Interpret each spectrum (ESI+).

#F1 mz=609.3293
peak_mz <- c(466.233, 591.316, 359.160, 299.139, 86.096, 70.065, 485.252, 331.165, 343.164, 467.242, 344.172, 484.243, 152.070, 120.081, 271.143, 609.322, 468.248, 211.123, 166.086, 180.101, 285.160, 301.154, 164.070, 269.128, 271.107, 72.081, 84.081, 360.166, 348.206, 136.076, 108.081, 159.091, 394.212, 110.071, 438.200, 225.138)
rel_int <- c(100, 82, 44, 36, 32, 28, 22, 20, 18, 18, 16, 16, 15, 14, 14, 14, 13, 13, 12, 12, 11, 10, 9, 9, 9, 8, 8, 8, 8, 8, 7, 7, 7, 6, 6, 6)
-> Fragments: 591.316 C33H43N4O6+, 466.233 C26H32N3O5+, 359.160 C19H23N2O5+. Likely formula C33H44N4O7 ([M+H]+, ion C33H45N4O7+). Class: Tetrapyrroles and derivatives. Observed at 284 s.

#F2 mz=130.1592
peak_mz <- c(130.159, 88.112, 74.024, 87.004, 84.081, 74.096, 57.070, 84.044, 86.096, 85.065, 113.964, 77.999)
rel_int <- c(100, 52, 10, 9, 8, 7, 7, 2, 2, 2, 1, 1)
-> Main product ions: 88.112 C5H14N+, 74.096 C4H12N+. Ion formula C8H20N+; adduct and structure open. Class: Organonitrogen compounds. Observed at 290 s.

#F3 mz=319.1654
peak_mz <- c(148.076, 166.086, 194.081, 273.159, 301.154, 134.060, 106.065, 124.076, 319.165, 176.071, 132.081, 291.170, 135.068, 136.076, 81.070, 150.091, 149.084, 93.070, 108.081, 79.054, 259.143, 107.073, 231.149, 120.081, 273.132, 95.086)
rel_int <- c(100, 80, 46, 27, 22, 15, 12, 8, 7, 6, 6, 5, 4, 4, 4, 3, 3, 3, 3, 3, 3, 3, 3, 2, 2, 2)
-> Peaks explained: 301.154 C17H21N2O3+, 273.159 C16H21N2O2+, 194.081 C10H12NO3+, 166.086 C9H12NO2+, 148.076 C9H10NO+, 134.060 C8H8NO+. Likely formula C17H22N2O4 ([M+H]+, ion C17H23N2O4+). Observed at 300 s.

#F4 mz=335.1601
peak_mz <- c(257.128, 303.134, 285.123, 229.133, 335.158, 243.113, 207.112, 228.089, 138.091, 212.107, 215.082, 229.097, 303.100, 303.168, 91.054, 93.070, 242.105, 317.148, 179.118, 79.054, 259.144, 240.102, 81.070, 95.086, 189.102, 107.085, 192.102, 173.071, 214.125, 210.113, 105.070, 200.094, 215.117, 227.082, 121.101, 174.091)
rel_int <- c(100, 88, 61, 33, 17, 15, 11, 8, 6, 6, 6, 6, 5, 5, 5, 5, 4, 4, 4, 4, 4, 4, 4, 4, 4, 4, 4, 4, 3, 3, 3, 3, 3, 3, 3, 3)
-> Likely formula C17H22N2O5 ([M+H]+, ion C17H23N2O5+). Observed at 301 s.

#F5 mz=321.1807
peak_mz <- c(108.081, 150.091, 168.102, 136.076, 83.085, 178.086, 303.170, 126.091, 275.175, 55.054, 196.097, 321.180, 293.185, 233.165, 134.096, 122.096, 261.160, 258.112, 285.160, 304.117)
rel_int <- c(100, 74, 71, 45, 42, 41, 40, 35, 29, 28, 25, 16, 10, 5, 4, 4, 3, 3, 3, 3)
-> Main product ions: 168.102 C9H14NO2+, 150.091 C9H12NO+, 136.076 C8H10NO+, 108.081 C7H10N+. Likely formula C17H24N2O4 ([M+H]+, ion C17H25N2O4+). Observed at 302 s.

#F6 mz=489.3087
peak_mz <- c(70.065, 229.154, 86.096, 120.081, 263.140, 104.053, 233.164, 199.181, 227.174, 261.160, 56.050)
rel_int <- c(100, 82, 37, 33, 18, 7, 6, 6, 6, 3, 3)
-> Main product ions: 229.154 C11H21N2O3+, 70.065 C4H8N+. Ion formula C26H41N4O5+; adduct and structure open. Class: Polypeptides. Observed at 288 s.

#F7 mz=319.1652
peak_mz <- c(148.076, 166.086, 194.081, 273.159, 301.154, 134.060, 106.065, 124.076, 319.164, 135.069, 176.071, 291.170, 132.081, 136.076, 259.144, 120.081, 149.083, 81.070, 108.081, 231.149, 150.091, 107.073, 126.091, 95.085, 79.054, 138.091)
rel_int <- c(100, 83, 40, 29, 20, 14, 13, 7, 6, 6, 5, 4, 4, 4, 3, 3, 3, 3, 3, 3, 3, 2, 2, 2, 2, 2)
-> Fragments: 273.159 C16H21N2O2+, 194.081 C10H12NO3+, 166.086 C9H12NO2+, 148.076 C9H10NO+. Likely formula C17H22N2O4 ([M+H]+, ion C17H23N2O4+). Observed at 296 s.

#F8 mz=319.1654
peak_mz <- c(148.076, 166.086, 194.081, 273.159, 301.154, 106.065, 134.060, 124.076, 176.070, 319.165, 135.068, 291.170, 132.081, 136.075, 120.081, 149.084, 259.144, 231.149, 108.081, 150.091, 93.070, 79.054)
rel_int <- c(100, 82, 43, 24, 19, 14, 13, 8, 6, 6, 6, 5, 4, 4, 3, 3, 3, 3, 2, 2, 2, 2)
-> Assigned ions: 194.081 C10H12NO3+, 166.086 C9H12NO2+, 148.076 C9H10NO+. Ion formula C17H23N2O4+; adduct and structure open. Observed at 292 s.

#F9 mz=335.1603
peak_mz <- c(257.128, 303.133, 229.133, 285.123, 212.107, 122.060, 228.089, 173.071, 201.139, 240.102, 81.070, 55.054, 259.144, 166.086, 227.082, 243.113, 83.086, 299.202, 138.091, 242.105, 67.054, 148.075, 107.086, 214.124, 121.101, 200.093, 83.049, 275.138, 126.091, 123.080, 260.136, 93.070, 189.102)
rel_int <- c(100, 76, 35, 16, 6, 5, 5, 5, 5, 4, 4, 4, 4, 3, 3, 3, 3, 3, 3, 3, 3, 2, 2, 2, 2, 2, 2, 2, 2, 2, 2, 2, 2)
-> Fragment formulas: 303.133 C16H19N2O4+, 285.123 C16H17N2O3+, 257.128 C15H17N2O2+, 229.133 C14H17N2O+. Likely formula C17H22N2O5 ([M+H]+, ion C17H23N2O5+). Observed at 290 s.

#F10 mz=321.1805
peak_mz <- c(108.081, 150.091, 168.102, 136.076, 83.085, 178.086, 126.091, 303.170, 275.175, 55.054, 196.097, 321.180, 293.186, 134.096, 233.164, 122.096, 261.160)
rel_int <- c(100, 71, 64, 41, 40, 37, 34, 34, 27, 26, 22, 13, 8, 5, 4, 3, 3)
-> Assigned ions: 168.102 C9H14NO2+, 150.091 C9H12NO+, 108.081 C7H10N+. Likely formula C17H24N2O4 ([M+H]+, ion C17H25N2O4+). Observed at 294 s.

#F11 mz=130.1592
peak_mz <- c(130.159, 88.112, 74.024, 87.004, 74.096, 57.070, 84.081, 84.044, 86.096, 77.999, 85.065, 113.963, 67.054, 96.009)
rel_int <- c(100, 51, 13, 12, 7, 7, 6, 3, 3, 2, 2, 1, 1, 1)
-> Peaks explained: 88.112 C5H14N+, 74.096 C4H12N+. Ion formula C8H20N+; adduct and structure open. Class: Organonitrogen compounds. Observed at 304 s.

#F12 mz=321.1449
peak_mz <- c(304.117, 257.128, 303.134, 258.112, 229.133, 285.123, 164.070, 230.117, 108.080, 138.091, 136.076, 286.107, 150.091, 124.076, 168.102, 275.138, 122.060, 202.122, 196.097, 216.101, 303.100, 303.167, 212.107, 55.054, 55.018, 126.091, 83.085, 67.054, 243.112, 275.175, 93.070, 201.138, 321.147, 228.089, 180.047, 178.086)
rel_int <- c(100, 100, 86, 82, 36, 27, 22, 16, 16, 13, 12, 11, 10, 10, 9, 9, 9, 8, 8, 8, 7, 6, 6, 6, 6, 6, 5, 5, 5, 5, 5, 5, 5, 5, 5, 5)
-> Fragment formulas: 304.117 C16H18NO5+, 303.134 C16H19N2O4+, 257.128 C15H17N2O2+. Ion formula C16H21N2O5+; adduct and structure open. Observed at 284 s.

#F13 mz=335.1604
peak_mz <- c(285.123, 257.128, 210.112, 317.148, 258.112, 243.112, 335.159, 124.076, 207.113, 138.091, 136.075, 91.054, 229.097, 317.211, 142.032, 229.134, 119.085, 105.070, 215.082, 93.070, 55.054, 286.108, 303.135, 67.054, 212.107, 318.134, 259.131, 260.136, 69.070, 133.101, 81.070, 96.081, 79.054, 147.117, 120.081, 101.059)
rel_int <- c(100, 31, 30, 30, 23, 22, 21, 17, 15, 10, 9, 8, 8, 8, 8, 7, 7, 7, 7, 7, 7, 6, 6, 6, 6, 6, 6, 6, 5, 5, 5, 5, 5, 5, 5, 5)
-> Fragments: 285.123 C16H17N2O3+, 257.128 C15H17N2O2+. Ion formula C17H23N2O5+; adduct and structure open. Observed at 304 s.

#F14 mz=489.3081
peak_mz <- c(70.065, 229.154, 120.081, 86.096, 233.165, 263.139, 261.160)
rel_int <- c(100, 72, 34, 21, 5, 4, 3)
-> Fragment formulas: 229.154 C11H21N2O3+, 120.081 C8H10N+, 86.096 C5H12N+, 70.065 C4H8N+. Ion formula C26H41N4O5+; adduct and structure open. Class: Polypeptides. Observed at 284 s.

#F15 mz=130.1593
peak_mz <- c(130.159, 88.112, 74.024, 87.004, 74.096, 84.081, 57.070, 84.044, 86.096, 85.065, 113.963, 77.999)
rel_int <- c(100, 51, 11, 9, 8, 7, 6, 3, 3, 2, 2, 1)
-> Fragments: 88.112 C5H14N+, 74.096 C4H12N+, 57.070 C4H9+. Ion formula C8H20N+; adduct and structure open. Class: Organonitrogen compounds. Observed at 286 s.

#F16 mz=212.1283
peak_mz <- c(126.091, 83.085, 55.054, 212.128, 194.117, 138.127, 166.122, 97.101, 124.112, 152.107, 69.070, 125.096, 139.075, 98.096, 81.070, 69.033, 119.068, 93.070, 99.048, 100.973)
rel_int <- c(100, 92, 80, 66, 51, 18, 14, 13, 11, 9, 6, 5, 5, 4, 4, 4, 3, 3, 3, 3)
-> Assigned ions: 126.091 C7H12NO+, 83.085 C6H11+, 55.054 C4H7+. Ion formula C11H18NO3+; adduct and structure open. Observed at 290 s.

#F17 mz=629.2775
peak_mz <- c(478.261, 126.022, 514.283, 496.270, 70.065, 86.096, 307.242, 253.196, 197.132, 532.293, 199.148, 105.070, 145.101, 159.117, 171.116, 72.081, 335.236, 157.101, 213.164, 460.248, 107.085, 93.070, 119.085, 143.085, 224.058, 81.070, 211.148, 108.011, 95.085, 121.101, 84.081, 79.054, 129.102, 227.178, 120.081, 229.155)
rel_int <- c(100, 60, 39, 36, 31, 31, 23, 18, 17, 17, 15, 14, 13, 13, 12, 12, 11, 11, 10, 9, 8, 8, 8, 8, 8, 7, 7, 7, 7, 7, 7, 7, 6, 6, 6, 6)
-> Main product ions: 126.022 C2H8NO3S+, 86.096 C5H12N+, 70.065 C4H8N+. Likely formula C26H45NO11S2 ([M+NH4]+, ion C26H49N2O11S2+). Class: Steroids and steroid derivatives. Observed at 290 s.

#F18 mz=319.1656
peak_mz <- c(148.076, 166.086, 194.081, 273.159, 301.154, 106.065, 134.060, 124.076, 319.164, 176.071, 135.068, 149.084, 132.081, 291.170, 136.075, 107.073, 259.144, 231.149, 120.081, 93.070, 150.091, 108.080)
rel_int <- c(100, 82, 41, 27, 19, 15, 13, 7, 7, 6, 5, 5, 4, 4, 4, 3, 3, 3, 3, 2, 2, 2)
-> Fragment formulas: 273.159 C16H21N2O2+, 194.081 C10H12NO3+, 166.086 C9H12NO2+, 148.076 C9H10NO+. Ion formula C17H23N2O4+; adduct and structure open. Observed at 289 s.

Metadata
Source: Mus musculus
Instrument: Q Exactive
Study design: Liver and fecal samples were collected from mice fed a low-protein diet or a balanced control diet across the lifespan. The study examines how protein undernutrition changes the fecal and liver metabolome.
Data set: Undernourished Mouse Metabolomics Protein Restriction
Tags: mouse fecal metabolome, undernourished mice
